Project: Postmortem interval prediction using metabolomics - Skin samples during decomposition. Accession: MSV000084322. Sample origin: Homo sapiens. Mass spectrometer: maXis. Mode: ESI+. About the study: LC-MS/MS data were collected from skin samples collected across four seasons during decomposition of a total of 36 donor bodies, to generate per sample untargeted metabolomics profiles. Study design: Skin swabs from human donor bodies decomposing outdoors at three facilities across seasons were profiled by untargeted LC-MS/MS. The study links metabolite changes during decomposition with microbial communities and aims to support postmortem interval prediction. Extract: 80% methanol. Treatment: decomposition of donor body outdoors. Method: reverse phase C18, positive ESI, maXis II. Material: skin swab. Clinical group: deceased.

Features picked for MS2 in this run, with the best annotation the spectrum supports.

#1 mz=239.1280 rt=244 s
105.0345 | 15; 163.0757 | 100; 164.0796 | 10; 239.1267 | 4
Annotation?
Likely formula C13H18O4 ([M+H]+, ion C13H19O4+). Likely class: Benzene and substituted derivatives.
Annotated peaks: 105.0345 = C7H5O+ loss of C6H14O3; 163.0757 = C10H11O2+ loss of C3H8O2; 239.1267 = precursor
Chance of each structure for C13H18O4 [M+H]+: 1-(2-hydroxypropoxy)propan-2-yl benzoate, CC(O)COCC(C)OC(=O)c1ccccc1 (30%); 3-(3-hydroxypropoxy)propyl benzoate, O=C(OCCCOCCCO)c1ccccc1 (12%); 2-(2-hydroxypropoxy)propyl benzoate, CC(O)COC(C)COC(=O)c1ccccc1 (6%); 1-(1-hydroxypropan-2-yloxy)propan-2-yl benzoate, CC(CO)OCC(C)OC(=O)c1ccccc1 (6%); 2-(1-hydroxypropan-2-yloxy)propyl benzoate, CC(CO)OC(C)COC(=O)c1ccccc1 (3%); other (43%)

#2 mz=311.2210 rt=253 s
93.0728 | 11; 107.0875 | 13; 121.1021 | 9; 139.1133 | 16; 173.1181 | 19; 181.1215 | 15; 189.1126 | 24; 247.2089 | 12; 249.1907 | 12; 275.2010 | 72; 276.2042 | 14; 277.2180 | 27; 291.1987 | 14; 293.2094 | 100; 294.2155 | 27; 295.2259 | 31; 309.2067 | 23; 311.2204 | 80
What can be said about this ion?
The ion is C18H31O4+.
Annotated peaks: 121.1021 = C9H13+ loss of C9H18O4; 139.1133 = C9H15O+ loss of C9H16O3; 173.1181 = C9H17O3+ loss of C9H14O; 181.1215 = C11H17O2+ loss of C7H14O2; 189.1126 = C9H17O4+ loss of C9H14; 275.2010 = C18H27O2+ loss of 2 H2O; 293.2094 = C18H29O3+ loss of H2O; 311.2204 = precursor

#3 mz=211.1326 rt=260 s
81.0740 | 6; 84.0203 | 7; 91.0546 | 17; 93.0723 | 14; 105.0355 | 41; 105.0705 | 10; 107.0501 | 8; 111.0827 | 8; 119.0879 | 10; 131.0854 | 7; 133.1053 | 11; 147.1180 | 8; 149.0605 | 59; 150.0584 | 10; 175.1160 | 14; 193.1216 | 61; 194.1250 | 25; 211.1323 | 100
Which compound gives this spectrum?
The ion is C12H19O3+.
Annotated peaks: 91.0546 = C7H7+ loss of C5H12O3; 105.0705 = C8H9+ loss of C4H10O3; 107.0501 = C7H7O+ loss of C5H12O2; 131.0854 = C10H11+ loss of C2H8O3; 147.1180 = C11H15+ loss of CH2O2 + H2O; 149.0605 = C9H9O2+ loss of C3H10O; 193.1216 = C12H17O2+ loss of H2O; 211.1323 = precursor

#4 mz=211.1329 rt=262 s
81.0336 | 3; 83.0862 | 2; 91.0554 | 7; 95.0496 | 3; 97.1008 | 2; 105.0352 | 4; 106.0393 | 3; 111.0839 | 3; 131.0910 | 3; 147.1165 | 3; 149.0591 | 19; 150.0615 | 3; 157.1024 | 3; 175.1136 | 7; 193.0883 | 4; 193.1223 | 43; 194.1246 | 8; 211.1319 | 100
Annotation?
The ion is C12H19O3+.
Annotated peaks: 81.0336 = C5H5O+ loss of C7H14O2; 83.0862 = C6H11+ loss of C6H8O3; 91.0554 = C7H7+ loss of C5H12O3; 95.0496 = C6H7O+ loss of C6H12O2; 97.1008 = C7H13+ loss of C5H6O3; 105.0352 = C7H5O+ loss of C5H14O2; 147.1165 = C11H15+ loss of CH2O2 + H2O; 149.0591 = C9H9O2+ loss of C3H10O; 157.1024 = C12H13+ loss of 3 H2O; 175.1136 = C12H15O+ loss of 2 H2O; 193.1223 = C12H17O2+ loss of H2O; 211.1319 = precursor

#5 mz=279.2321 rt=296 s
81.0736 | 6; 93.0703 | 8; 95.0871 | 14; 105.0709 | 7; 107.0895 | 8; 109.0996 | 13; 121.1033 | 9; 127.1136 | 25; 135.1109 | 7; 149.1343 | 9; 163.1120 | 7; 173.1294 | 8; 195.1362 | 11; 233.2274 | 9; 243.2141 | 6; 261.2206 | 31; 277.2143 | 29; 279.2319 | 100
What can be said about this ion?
The ion is C18H31O2+.
Annotated peaks: 93.0703 = C7H9+ loss of C11H22O2; 95.0871 = C7H11+ loss of C11H20O2; 105.0709 = C8H9+ loss of C10H22O2; 109.0996 = C8H13+ loss of C10H18O2; 127.1136 = C8H15O+ loss of C10H16O; 149.1343 = C11H17+ loss of C7H14O2; 163.1120 = C11H15O+ loss of C7H16O; 195.1362 = C12H19O2+ loss of C6H12; 233.2274 = C17H29+ loss of CH2O2; 261.2206 = C18H29O+ loss of H2O; 279.2319 = precursor

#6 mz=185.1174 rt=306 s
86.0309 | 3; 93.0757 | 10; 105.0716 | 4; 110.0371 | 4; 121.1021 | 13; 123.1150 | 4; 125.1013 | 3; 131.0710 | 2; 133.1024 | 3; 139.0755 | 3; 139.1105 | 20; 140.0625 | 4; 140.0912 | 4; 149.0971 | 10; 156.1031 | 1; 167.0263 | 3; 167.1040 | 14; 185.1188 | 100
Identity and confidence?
The ion is C10H17O3+.
Annotated peaks: 105.0716 = C8H9+ loss of C2H8O3; 121.1021 = C9H13+ loss of CH2O2 + H2O; 131.0710 = C6H11O3+ loss of C4H6; 139.0755 = C8H11O2+ loss of C2H6O; 139.1105 = C9H15O+ loss of CH2O2; 149.0971 = C10H13O+ loss of 2 H2O; 185.1188 = precursor

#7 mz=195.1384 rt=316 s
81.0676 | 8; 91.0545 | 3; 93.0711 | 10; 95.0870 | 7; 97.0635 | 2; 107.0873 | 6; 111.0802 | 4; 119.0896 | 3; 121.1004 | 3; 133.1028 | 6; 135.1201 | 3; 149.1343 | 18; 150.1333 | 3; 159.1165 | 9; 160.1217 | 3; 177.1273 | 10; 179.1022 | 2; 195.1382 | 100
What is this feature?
The ion is C12H19O2+.
Annotated peaks: 91.0545 = C7H7+ loss of C5H12O2; 93.0711 = C7H9+ loss of C5H10O2; 95.0870 = C7H11+ loss of C5H8O2; 97.0635 = C6H9O+ loss of C6H10O; 107.0873 = C8H11+ loss of C4H8O2; 111.0802 = C7H11O+ loss of C5H8O; 121.1004 = C9H13+ loss of C3H6O2; 133.1028 = C10H13+ loss of C2H6O2; 149.1343 = C11H17+ loss of CH2O2; 159.1165 = C12H15+ loss of 2 H2O; 177.1273 = C12H17O+ loss of H2O; 195.1382 = precursor

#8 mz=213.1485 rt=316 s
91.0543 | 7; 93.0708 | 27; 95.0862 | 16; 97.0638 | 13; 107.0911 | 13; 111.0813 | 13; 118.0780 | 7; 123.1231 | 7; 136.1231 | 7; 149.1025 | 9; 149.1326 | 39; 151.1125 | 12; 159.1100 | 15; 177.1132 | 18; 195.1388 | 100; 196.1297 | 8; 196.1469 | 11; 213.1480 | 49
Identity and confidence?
The ion is C12H21O3+.
Annotated peaks: 91.0543 = C7H7+ loss of C5H14O3; 93.0708 = C7H9+ loss of C5H12O3; 95.0862 = C7H11+ loss of C5H10O3; 97.0638 = C6H9O+ loss of C6H12O2; 111.0813 = C7H11O+ loss of C5H10O2; 149.1326 = C11H17+ loss of CH2O2 + H2O; 151.1125 = C10H15O+ loss of C2H6O2; 195.1388 = C12H19O2+ loss of H2O; 213.1480 = precursor

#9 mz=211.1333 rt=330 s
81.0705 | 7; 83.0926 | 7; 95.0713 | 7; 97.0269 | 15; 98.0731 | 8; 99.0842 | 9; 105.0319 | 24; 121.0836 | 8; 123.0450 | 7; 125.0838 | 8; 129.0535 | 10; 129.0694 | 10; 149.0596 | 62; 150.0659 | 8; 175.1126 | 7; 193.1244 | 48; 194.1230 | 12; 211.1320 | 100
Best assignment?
Ion formula probably C12H19O3+.
Annotated peaks: 81.0705 = C6H9+ loss of C6H10O3; 97.0269 = C5H5O2+ loss of C7H14O; 105.0319 = C7H5O+ loss of C5H14O2; 123.0450 = C7H7O2+ loss of C5H12O; 129.0535 = C6H9O3+ loss of C6H10; 129.0694 = C10H9+ loss of C2H10O3; 149.0596 = C9H9O2+ loss of C3H10O; 175.1126 = C12H15O+ loss of 2 H2O; 193.1244 = C12H17O2+ loss of H2O; 211.1320 = precursor

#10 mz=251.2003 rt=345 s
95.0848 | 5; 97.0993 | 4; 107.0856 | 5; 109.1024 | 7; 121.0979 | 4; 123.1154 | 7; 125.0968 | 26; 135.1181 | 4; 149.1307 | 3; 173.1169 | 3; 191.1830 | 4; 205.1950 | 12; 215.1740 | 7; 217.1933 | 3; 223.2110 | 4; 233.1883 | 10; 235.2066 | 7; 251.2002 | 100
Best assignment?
The ion is C16H27O2+.
Annotated peaks: 95.0848 = C7H11+ loss of C9H16O2; 107.0856 = C8H11+ loss of C8H16O2; 109.1024 = C8H13+ loss of C8H14O2; 123.1154 = C9H15+ loss of C7H12O2; 125.0968 = C8H13O+ loss of C8H14O; 135.1181 = C10H15+ loss of C6H12O2; 205.1950 = C15H25+ loss of CH2O2; 233.1883 = C16H25O+ loss of H2O; 251.2002 = precursor

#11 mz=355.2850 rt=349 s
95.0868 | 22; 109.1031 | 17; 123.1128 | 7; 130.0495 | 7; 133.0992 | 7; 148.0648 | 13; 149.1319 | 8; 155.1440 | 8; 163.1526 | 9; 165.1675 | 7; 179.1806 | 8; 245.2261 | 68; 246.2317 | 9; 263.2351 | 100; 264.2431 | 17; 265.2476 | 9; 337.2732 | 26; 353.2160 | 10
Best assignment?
C21H38O4, [M+H]+: MG 18:2 or an isomer (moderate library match). The chain is known only by its carbons and double bonds.
Annotated peaks: 95.0868 = C7H11+; 149.1319 = C11H17+; 155.1440 = C10H19O+; 179.1806 = C13H23+ loss of C8H16O4; 245.2261 = C18H29+ loss of C3H10O4; 263.2351 = C18H31O+ loss of C3H8O3; 337.2732 = C21H37O3+ loss of H2O

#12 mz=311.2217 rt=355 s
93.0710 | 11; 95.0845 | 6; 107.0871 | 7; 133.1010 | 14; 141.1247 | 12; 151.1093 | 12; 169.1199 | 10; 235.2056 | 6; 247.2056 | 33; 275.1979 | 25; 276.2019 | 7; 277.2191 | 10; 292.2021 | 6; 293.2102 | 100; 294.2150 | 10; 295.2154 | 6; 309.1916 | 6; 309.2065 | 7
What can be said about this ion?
The ion is C18H31O4+.
Annotated peaks: 93.0710 = C7H9+; 95.0845 = C7H11+; 107.0871 = C8H11+; 133.1010 = C10H13+ loss of C8H18O4; 235.2056 = C16H27O+ loss of C2H4O3; 247.2056 = C17H27O+ loss of CH2O2 + H2O; 275.1979 = C18H27O2+ loss of 2 H2O; 293.2102 = C18H29O3+ loss of H2O

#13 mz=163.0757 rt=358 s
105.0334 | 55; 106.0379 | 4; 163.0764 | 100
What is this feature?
The ion is C10H11O2+.
Annotated peaks: 105.0334 = C7H5O+ loss of C3H6O; 163.0764 = precursor
Chance of each structure: Allyl benzoate, C=CCOC(=O)c1ccccc1 as [M+H]+ (38%); Benzoylacetone, CC(=O)CC(=O)c1ccccc1 as [M+H]+ (11%); 3-hydroxypropyl benzoate, O=C(OCCCO)c1ccccc1 as [M+H-H2O]+ (6%); other (45%)

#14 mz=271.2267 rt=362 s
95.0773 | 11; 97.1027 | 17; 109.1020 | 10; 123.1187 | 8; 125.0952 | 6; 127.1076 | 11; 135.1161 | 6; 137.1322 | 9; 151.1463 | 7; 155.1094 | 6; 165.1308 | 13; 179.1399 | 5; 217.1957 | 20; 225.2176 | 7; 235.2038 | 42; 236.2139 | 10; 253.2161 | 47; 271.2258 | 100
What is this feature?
The ion is C16H31O3+.
Annotated peaks: 97.1027 = C7H13+ loss of C9H18O3; 109.1020 = C8H13+ loss of C8H18O3; 123.1187 = C9H15+ loss of C7H16O3; 125.0952 = C8H13O+ loss of C8H18O2; 135.1161 = C10H15+ loss of C6H16O3; 137.1322 = C10H17+ loss of C6H14O3; 217.1957 = C16H25+ loss of 3 H2O; 235.2038 = C16H27O+ loss of 2 H2O; 253.2161 = C16H29O2+ loss of H2O; 271.2258 = precursor
Chance of each structure for C16H30O3 [M+H]+: 8-Oxohexadecanoic acid, CCCCCCCCC(=O)CCCCCCC(=O)O (13%); 9-Oxohexadecanoic acid, CCCCCCCC(=O)CCCCCCCC(=O)O (10%); CCC1OC(CCCCCC(=O)O)C(C)C(C)C1C (4%); other (73%)

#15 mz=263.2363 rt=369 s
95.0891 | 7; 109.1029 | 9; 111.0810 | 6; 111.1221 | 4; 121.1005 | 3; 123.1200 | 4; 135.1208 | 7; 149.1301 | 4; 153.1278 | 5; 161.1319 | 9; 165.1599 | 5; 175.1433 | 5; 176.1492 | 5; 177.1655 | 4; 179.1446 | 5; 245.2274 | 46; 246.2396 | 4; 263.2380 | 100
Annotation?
The ion is C18H31O+.
Annotated peaks: 109.1029 = C8H13+ loss of C10H18O; 111.0810 = C7H11O+ loss of C11H20; 121.1005 = C9H13+ loss of C9H18O; 153.1278 = C10H17O+ loss of C8H14; 161.1319 = C12H17+ loss of C6H14O; 177.1655 = C13H21+ loss of C5H10O; 179.1446 = C12H19O+ loss of C6H12; 245.2274 = C18H29+ loss of H2O; 263.2380 = precursor

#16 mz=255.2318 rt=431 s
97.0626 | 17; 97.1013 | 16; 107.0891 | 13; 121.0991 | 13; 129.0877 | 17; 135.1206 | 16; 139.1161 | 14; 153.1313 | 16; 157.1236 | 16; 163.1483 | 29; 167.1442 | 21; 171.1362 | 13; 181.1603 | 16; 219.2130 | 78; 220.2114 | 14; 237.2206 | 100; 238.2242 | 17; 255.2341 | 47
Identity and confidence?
The ion is C16H31O2+.
Annotated peaks: 97.1013 = C7H13+ loss of C9H18O2; 157.1236 = C9H17O2+ loss of C7H14; 167.1442 = C11H19O+ loss of C5H12O; 171.1362 = C10H19O2+ loss of C6H12; 181.1603 = C12H21O+ loss of C4H10O; 219.2130 = C16H27+ loss of 2 H2O; 237.2206 = C16H29O+ loss of H2O; 255.2341 = precursor

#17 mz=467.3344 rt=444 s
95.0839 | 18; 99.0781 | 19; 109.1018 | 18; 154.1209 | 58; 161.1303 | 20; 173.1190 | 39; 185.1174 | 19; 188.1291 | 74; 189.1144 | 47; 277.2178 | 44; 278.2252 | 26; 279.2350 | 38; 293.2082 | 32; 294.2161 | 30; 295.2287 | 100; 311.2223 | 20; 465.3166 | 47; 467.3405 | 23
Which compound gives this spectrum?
Unassigned.

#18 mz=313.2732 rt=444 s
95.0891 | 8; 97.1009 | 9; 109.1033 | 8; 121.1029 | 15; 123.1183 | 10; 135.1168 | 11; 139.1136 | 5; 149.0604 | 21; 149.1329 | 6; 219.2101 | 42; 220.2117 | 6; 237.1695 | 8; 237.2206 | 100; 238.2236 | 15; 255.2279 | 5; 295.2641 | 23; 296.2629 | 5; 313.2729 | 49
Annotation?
The ion is C19H37O3+.
Annotated peaks: 97.1009 = C7H13+; 121.1029 = C9H13+ loss of C10H24O3; 123.1183 = C9H15+ loss of C10H22O3; 135.1168 = C10H15+ loss of C9H22O3; 139.1136 = C9H15O+ loss of C10H22O2; 149.1329 = C11H17+ loss of C8H20O3; 219.2101 = C16H27+ loss of C3H10O3; 237.2206 = C16H29O+ loss of C3H8O2; 295.2641 = C19H35O2+ loss of H2O; 313.2729 = precursor
